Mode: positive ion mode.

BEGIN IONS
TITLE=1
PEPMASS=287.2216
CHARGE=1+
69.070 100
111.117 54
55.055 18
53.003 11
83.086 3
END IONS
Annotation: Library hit: 2,2,4-Trimethyl-1,3-pentadienol diisobutyrate; C16H30O4; [M+H]+; CC(C)C(=O)OCC(C)(C)C(OC(=O)C(C)C)C(C)C. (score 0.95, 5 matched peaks). Elutes at 26.6 min.
Fragment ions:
m/z 55.055 C4H7+
m/z 69.070 C5H9+
m/z 83.086 C6H11+
m/z 111.117 C8H15+ loss of C8H16O4

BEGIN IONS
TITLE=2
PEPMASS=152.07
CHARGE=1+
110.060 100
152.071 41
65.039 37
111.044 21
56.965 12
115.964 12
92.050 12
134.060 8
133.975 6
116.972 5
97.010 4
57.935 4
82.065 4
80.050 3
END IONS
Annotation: [M+H]+ of 2-Acetamidophenol (C8H9NO2); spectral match. CC(=O)Nc1ccccc1O The isomer Acetaminophen (CC(=O)Nc1ccc(O)cc1) fits about as well. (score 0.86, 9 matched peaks). Elutes at 26.8 min.
Fragment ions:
m/z 65.039 C5H5+ loss of C3H5NO2
m/z 80.050 C5H6N+ loss of C3H4O2
m/z 82.065 C5H8N+ loss of C3H2O2
m/z 92.050 C6H6N+ loss of C2H4O2
m/z 110.060 C6H8NO+ loss of C2H2O
m/z 111.044 C6H7O2+ loss of C2H3N
m/z 134.060 C8H8NO+ loss of H2O
m/z 152.071 C8H10NO2+ precursor

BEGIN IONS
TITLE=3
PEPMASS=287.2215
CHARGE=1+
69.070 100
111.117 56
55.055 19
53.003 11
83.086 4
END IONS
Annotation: [M+H]+ of 2,2,4-Trimethyl-1,3-pentadienol diisobutyrate (C16H30O4); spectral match. CC(C)C(=O)OCC(C)(C)C(OC(=O)C(C)C)C(C)C. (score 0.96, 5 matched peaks). Elutes at 26.9 min.
Fragment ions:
m/z 55.055 C4H7+
m/z 69.070 C5H9+
m/z 83.086 C6H11+
m/z 111.117 C8H15+ loss of C8H16O4

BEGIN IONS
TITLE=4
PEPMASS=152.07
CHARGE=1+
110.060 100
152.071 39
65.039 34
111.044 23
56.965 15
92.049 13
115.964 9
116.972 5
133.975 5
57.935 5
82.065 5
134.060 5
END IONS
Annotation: [M+H]+, C8H9NO2, CC(=O)Nc1ccccc1O, 2-Acetamidophenol [level 2] Alternative with the same formula: Acetaminophen (CC(=O)Nc1ccc(O)cc1). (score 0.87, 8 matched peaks). Elutes at 26.9 min.
Fragment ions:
m/z 65.039 C5H5+ loss of C3H5NO2
m/z 82.065 C5H8N+ loss of C3H2O2
m/z 92.049 C6H6N+ loss of C2H4O2
m/z 110.060 C6H8NO+ loss of C2H2O
m/z 111.044 C6H7O2+ loss of C2H3N
m/z 134.060 C8H8NO+ loss of H2O
m/z 152.071 C8H10NO2+ precursor

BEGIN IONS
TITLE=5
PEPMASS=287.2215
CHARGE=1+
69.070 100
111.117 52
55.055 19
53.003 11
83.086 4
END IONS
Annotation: [M+H]+ of 2,2,4-Trimethyl-1,3-pentadienol diisobutyrate (C16H30O4); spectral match. CC(C)C(=O)OCC(C)(C)C(OC(=O)C(C)C)C(C)C. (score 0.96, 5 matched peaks). Elutes at 27.1 min.
Fragment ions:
m/z 55.055 C4H7+
m/z 69.070 C5H9+
m/z 83.086 C6H11+
m/z 111.117 C8H15+ loss of C8H16O4

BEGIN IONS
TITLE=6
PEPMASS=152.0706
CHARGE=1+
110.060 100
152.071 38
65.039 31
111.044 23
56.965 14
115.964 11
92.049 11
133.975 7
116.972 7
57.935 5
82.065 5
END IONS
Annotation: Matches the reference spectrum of 2-Acetamidophenol. Formula C8H9NO2, ion [M+H]+, structure CC(=O)Nc1ccccc1O. Could also be Acetaminophen (CC(=O)Nc1ccc(O)cc1). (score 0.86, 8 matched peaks). Elutes at 27.1 min.
Fragment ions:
m/z 65.039 C5H5+ loss of C3H5NO2
m/z 82.065 C5H8N+ loss of C3H2O2
m/z 92.049 C6H6N+ loss of C2H4O2
m/z 110.060 C6H8NO+ loss of C2H2O
m/z 111.044 C6H7O2+ loss of C2H3N
m/z 152.071 C8H10NO2+ precursor

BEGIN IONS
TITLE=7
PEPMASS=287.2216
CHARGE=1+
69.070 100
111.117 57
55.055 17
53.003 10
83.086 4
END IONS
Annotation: Level 2: 2,2,4-Trimethyl-1,3-pentadienol diisobutyrate | C16H30O4 | [M+H]+ | O=C(OC(C(C)C)C(C)(C)COC(=O)C(C)C)C(C)C. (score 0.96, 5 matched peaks). Elutes at 27.2 min.
Fragment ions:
m/z 55.055 C4H7+
m/z 69.070 C5H9+
m/z 83.086 C6H11+
m/z 111.117 C8H15+ loss of C8H16O4

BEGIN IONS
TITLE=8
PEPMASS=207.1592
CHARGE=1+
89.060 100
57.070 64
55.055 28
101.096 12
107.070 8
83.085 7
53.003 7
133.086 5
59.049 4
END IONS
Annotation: No annotation. Elutes at 27.3 min.

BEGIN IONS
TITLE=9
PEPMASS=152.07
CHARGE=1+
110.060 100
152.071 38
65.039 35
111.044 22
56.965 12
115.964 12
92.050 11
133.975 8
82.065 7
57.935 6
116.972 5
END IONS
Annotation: Neutral formula C8H9NO2 ([M+H]+); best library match 2-Acetamidophenol, SMILES c1ccc(O)c(NC(C)=O)c1. Alternative with the same formula: Acetaminophen (CC(=O)Nc1ccc(O)cc1). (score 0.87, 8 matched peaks). Elutes at 27.3 min.
Fragment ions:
m/z 65.039 C5H5+ loss of C3H5NO2
m/z 82.065 C5H8N+ loss of C3H2O2
m/z 92.050 C6H6N+ loss of C2H4O2
m/z 110.060 C6H8NO+ loss of C2H2O
m/z 111.044 C6H7O2+ loss of C2H3N
m/z 152.071 C8H10NO2+ precursor

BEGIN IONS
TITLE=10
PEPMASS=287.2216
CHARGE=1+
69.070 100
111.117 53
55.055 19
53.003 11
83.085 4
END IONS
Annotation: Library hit: 2,2,4-Trimethyl-1,3-pentadienol diisobutyrate; C16H30O4; [M+H]+; CC(C)C(=O)OCC(C)(C)C(OC(=O)C(C)C)C(C)C. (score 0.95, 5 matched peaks). Elutes at 27.4 min.
Fragment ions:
m/z 55.055 C4H7+
m/z 69.070 C5H9+
m/z 83.085 C6H11+
m/z 111.117 C8H15+ loss of C8H16O4

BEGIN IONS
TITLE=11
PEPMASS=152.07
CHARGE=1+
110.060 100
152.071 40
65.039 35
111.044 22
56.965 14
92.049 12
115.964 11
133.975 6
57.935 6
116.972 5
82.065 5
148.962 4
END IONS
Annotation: Putatively 2-Acetamidophenol (C8H9NO2, [M+H]+): CC(=O)Nc1ccccc1O Ambiguous: 3-Acetamidophenol (CC(=O)Nc1cccc(O)c1) fits too. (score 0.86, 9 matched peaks). Elutes at 27.5 min.
Fragment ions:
m/z 65.039 C5H5+ loss of C3H5NO2
m/z 82.065 C5H8N+ loss of C3H2O2
m/z 92.049 C6H6N+ loss of C2H4O2
m/z 110.060 C6H8NO+ loss of C2H2O
m/z 111.044 C6H7O2+ loss of C2H3N
m/z 152.071 C8H10NO2+ precursor

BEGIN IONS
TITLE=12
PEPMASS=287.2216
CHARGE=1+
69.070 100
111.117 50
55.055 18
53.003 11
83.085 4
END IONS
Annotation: [M+H]+, C16H30O4, C(OC(=O)C(C)C)C(C)(C)C(OC(=O)C(C)C)C(C)C, 2,2,4-Trimethyl-1,3-pentadienol diisobutyrate [level 2]. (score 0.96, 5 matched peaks). Elutes at 27.6 min.
Fragment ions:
m/z 55.055 C4H7+
m/z 69.070 C5H9+
m/z 83.085 C6H11+
m/z 111.117 C8H15+ loss of C8H16O4

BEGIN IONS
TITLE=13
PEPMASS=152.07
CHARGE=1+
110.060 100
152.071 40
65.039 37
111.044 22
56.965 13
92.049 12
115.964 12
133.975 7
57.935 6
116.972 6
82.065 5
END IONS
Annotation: Level 2: 2-Acetamidophenol | C8H9NO2 | [M+H]+ | CC(=O)Nc1ccccc1O Could also be 3-Acetamidophenol (CC(=O)Nc1cccc(O)c1). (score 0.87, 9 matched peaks). Elutes at 27.7 min.
Fragment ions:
m/z 65.039 C5H5+ loss of C3H5NO2
m/z 82.065 C5H8N+ loss of C3H2O2
m/z 92.049 C6H6N+ loss of C2H4O2
m/z 110.060 C6H8NO+ loss of C2H2O
m/z 111.044 C6H7O2+ loss of C2H3N
m/z 152.071 C8H10NO2+ precursor

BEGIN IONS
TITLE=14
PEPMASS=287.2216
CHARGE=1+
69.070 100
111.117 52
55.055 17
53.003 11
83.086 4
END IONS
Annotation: 2,2,4-Trimethyl-1,3-pentadienol diisobutyrate, C16H30O4, [M+H]+, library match (level 2). SMILES CC(C)C(=O)OCC(C)(C)C(OC(=O)C(C)C)C(C)C. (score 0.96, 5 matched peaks). Elutes at 27.8 min.
Fragment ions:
m/z 55.055 C4H7+
m/z 69.070 C5H9+
m/z 83.086 C6H11+
m/z 111.117 C8H15+ loss of C8H16O4

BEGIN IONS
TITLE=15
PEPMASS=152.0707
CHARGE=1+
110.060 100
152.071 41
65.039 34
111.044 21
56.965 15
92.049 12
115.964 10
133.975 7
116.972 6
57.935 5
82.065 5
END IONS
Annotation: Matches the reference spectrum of 2-Acetamidophenol. Formula C8H9NO2, ion [M+H]+, structure c1(NC(C)=O)ccccc1O. Could also be 3-Acetamidophenol (CC(=O)Nc1cccc(O)c1). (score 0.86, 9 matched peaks). Elutes at 27.9 min.
Fragment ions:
m/z 65.039 C5H5+ loss of C3H5NO2
m/z 82.065 C5H8N+ loss of C3H2O2
m/z 92.049 C6H6N+ loss of C2H4O2
m/z 110.060 C6H8NO+ loss of C2H2O
m/z 111.044 C6H7O2+ loss of C2H3N
m/z 152.071 C8H10NO2+ precursor

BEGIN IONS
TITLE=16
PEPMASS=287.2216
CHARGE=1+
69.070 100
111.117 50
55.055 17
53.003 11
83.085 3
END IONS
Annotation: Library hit: 2,2,4-Trimethyl-1,3-pentadienol diisobutyrate; C16H30O4; [M+H]+; CC(C)C(=O)OCC(C)(C)C(OC(=O)C(C)C)C(C)C. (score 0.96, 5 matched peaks). Elutes at 28.0 min.
Fragment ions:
m/z 55.055 C4H7+
m/z 69.070 C5H9+
m/z 83.085 C6H11+
m/z 111.117 C8H15+ loss of C8H16O4

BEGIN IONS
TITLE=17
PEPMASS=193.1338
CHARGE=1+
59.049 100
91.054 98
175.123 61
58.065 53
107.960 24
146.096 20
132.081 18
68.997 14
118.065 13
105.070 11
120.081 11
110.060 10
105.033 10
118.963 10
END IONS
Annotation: No annotation. Elutes at 28.1 min.

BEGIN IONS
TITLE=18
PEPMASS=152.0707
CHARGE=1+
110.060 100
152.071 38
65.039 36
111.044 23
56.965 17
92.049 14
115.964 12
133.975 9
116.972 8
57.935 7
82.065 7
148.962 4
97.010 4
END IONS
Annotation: Level 3: C8H9NO2 | [M+H]+ | 2-Acetamidophenol or isomer | CC(=O)Nc1ccccc1O Could also be 3-Acetamidophenol (CC(=O)Nc1cccc(O)c1). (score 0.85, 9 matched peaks). Elutes at 28.1 min.
Fragment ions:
m/z 65.039 C5H5+ loss of C3H5NO2
m/z 82.065 C5H8N+ loss of C3H2O2
m/z 92.049 C6H6N+ loss of C2H4O2
m/z 110.060 C6H8NO+ loss of C2H2O
m/z 111.044 C6H7O2+ loss of C2H3N
m/z 152.071 C8H10NO2+ precursor

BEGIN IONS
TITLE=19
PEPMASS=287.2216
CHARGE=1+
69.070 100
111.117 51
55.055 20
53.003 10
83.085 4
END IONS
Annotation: Neutral formula C16H30O4 ([M+H]+); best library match 2,2,4-Trimethyl-1,3-pentadienol diisobutyrate, SMILES CC(C)C(=O)OCC(C)(C)C(OC(=O)C(C)C)C(C)C. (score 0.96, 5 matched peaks). Elutes at 28.2 min.
Fragment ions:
m/z 55.055 C4H7+
m/z 69.070 C5H9+
m/z 83.085 C6H11+
m/z 111.117 C8H15+ loss of C8H16O4

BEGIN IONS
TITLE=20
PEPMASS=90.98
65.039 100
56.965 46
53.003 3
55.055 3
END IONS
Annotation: No annotation. Elutes at 28.3 min.

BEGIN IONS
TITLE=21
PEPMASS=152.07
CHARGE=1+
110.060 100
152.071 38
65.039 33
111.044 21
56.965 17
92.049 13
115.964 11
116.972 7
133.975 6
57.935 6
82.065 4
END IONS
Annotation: Formula C8H9NO2, ion [M+H]+. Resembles 2-Acetamidophenol (CC(=O)Nc1ccccc1O) but not peak for peak; possibly an isomer. The isomer Acetaminophen (CC(=O)Nc1ccc(O)cc1) fits about as well. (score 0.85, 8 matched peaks). Elutes at 28.3 min.
Fragment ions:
m/z 65.039 C5H5+ loss of C3H5NO2
m/z 82.065 C5H8N+ loss of C3H2O2
m/z 92.049 C6H6N+ loss of C2H4O2
m/z 110.060 C6H8NO+ loss of C2H2O
m/z 111.044 C6H7O2+ loss of C2H3N
m/z 152.071 C8H10NO2+ precursor

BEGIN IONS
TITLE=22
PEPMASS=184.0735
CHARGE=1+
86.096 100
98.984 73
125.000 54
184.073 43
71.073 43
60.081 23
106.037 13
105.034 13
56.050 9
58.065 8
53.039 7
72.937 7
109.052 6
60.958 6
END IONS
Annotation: Not annotated. Elutes at 28.4 min.

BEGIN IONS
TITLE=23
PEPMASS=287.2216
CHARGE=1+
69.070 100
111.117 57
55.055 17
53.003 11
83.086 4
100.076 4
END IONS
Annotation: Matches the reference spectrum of 2,2,4-Trimethyl-1,3-pentadienol diisobutyrate. Formula C16H30O4, ion [M+H]+, structure CC(C)C(=O)OCC(C)(C)C(OC(=O)C(C)C)C(C)C. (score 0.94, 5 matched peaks). Elutes at 28.4 min.
Fragment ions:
m/z 55.055 C4H7+
m/z 69.070 C5H9+
m/z 83.086 C6H11+
m/z 111.117 C8H15+ loss of C8H16O4

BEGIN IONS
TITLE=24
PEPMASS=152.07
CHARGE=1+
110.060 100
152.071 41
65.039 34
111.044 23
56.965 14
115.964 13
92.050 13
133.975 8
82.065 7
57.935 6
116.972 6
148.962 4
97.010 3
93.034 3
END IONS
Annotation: Putatively 2-Acetamidophenol (C8H9NO2, [M+H]+): Oc1ccccc1NC(C)=O Ambiguous: 3-Acetamidophenol (CC(=O)Nc1cccc(O)c1) fits too. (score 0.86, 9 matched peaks). Elutes at 28.5 min.
Fragment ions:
m/z 65.039 C5H5+ loss of C3H5NO2
m/z 82.065 C5H8N+ loss of C3H2O2
m/z 92.050 C6H6N+ loss of C2H4O2
m/z 93.034 C6H5O+ loss of C2H5NO
m/z 110.060 C6H8NO+ loss of C2H2O
m/z 111.044 C6H7O2+ loss of C2H3N
m/z 152.071 C8H10NO2+ precursor

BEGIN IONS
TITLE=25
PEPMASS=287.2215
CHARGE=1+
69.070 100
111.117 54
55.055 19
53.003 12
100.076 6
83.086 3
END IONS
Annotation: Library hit: 2,2,4-Trimethyl-1,3-pentadienol diisobutyrate; C16H30O4; [M+H]+; CC(C)C(=O)OCC(C)(C)C(OC(=O)C(C)C)C(C)C. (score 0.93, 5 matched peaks). Elutes at 28.6 min.
Fragment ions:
m/z 55.055 C4H7+
m/z 69.070 C5H9+
m/z 83.086 C6H11+
m/z 111.117 C8H15+ loss of C8H16O4

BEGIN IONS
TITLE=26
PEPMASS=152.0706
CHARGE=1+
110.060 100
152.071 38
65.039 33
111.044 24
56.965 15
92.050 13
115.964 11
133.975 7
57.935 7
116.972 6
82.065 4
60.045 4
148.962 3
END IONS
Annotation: C8H9NO2, [M+H]+: 2-Acetamidophenol or an isomer (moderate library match). CC(=O)Nc1ccccc1O The spectrum does not separate it from Acetaminophen (CC(=O)Nc1ccc(O)cc1). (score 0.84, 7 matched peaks). Elutes at 28.7 min.
Fragment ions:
m/z 65.039 C5H5+ loss of C3H5NO2
m/z 82.065 C5H8N+ loss of C3H2O2
m/z 92.050 C6H6N+ loss of C2H4O2
m/z 110.060 C6H8NO+ loss of C2H2O
m/z 111.044 C6H7O2+ loss of C2H3N
m/z 152.071 C8H10NO2+ precursor

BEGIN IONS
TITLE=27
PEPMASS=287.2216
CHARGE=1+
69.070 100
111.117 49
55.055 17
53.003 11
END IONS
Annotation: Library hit: 2,2,4-Trimethyl-1,3-pentadienol diisobutyrate; C16H30O4; [M+H]+; O=C(OC(C(C)C)C(C)(C)COC(=O)C(C)C)C(C)C. Elutes at 28.8 min.
Fragment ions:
m/z 55.055 C4H7+
m/z 69.070 C5H9+
m/z 111.117 C8H15+ loss of C8H16O4

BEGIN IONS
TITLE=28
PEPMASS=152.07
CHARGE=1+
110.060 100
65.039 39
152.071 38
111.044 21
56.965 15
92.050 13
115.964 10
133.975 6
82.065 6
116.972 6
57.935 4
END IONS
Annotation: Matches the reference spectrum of 2-Acetamidophenol. Formula C8H9NO2, ion [M+H]+, structure CC(=O)Nc1ccccc1O. The isomer 3-Acetamidophenol (CC(=O)Nc1cccc(O)c1) fits about as well. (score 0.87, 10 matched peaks). Elutes at 28.9 min.
Fragment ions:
m/z 65.039 C5H5+ loss of C3H5NO2
m/z 82.065 C5H8N+ loss of C3H2O2
m/z 92.050 C6H6N+ loss of C2H4O2
m/z 110.060 C6H8NO+ loss of C2H2O
m/z 111.044 C6H7O2+ loss of C2H3N
m/z 152.071 C8H10NO2+ precursor

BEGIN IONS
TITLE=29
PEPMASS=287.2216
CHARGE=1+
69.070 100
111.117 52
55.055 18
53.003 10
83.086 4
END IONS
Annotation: Neutral formula C16H30O4 ([M+H]+); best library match 2,2,4-Trimethyl-1,3-pentadienol diisobutyrate, SMILES CC(C)C(=O)OCC(C)(C)C(OC(=O)C(C)C)C(C)C. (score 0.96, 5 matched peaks). Elutes at 29.0 min.
Fragment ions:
m/z 55.055 C4H7+
m/z 69.070 C5H9+
m/z 83.086 C6H11+
m/z 111.117 C8H15+ loss of C8H16O4

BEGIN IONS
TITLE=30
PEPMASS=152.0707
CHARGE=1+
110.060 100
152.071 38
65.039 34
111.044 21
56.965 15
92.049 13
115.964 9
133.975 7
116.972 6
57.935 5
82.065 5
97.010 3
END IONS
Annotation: C8H9NO2, seen as [M+H]+. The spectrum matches 2-Acetamidophenol, c1ccc(NC(C)=O)c(O)c1 (MSI level 2). The isomer 3-Acetamidophenol (CC(=O)Nc1cccc(O)c1) fits about as well. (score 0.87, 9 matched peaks). Elutes at 29.1 min.
Fragment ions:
m/z 65.039 C5H5+ loss of C3H5NO2
m/z 82.065 C5H8N+ loss of C3H2O2
m/z 92.049 C6H6N+ loss of C2H4O2
m/z 110.060 C6H8NO+ loss of C2H2O
m/z 111.044 C6H7O2+ loss of C2H3N
m/z 152.071 C8H10NO2+ precursor

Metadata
Acquired on: Q Exactive
This injection: method: MS/MS fragmentation, positive mode; material: metabolite standard mixture 2 (amino acids, organic acids, sugars, lactones, carnitine, choline); run type: standard
Title: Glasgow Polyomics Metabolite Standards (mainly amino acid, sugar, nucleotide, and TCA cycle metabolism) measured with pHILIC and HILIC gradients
